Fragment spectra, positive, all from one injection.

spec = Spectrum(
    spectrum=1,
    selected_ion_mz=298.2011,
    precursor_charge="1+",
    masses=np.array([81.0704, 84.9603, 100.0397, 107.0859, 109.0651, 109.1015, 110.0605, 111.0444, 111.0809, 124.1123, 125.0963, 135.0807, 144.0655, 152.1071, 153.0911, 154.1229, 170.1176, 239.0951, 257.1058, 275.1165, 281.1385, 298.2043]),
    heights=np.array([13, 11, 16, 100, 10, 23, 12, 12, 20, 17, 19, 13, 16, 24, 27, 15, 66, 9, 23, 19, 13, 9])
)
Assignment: Composition C16H28NO4+; not identified further. Elutes at 6.7 min.
Peaks: 81.0704: C6H9+; 100.0397: C4H6NO2+; 107.0859: C8H11+; 109.0651: C7H9O+; 109.1015: C8H13+; 110.0605: C6H8NO+; 111.0444: C6H7O2+; 111.0809: C7H11O+; 124.1123: C8H14N+; 125.0963: C8H13O+; 135.0807: C9H11O+; 144.0655: C6H10NO3+; 152.1071: C9H14NO+; 153.0911: C9H13O2+; 154.1229: C9H16NO+; 170.1176: C9H16NO2+; 298.2043: precursor

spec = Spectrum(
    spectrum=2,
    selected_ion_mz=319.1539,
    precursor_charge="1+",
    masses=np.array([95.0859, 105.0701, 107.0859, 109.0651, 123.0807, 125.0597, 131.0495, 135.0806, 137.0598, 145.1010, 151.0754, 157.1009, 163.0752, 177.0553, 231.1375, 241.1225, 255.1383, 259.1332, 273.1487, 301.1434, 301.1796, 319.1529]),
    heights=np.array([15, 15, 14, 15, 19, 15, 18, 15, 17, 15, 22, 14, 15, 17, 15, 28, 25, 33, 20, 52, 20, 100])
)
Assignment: No confident match or formula. Elutes at 6.7 min.

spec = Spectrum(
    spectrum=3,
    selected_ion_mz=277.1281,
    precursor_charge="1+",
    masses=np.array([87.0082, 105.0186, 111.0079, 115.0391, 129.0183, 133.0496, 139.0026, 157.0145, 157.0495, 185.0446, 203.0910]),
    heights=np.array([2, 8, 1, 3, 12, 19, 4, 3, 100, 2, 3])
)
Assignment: Putatively Triethyl citrate (C12H20O7, [M+H]+): CCOC(=O)CC(O)(CC(=O)OCC)C(=O)OCC. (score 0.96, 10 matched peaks). Elutes at 6.7 min.
Peaks: 87.0082: C3H3O3+; 105.0186: C3H5O4+; 111.0079: C5H3O3+; 115.0391: C5H7O3+; 129.0183: C5H5O4+; 133.0496: C5H9O4+; 157.0495: C7H9O4+; 203.0910: C9H15O5+

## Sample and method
Source given for the study: environmental samples
Acquired on: Q Exactive
Preparation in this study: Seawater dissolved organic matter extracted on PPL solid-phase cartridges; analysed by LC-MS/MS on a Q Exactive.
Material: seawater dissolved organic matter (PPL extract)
Setting: coastal survey (MBHUI)
Extract: PPL solid phase extraction
Data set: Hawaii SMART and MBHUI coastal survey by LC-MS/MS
Keywords: DOM, Hawaii, Non-targeted LC-MS/MS
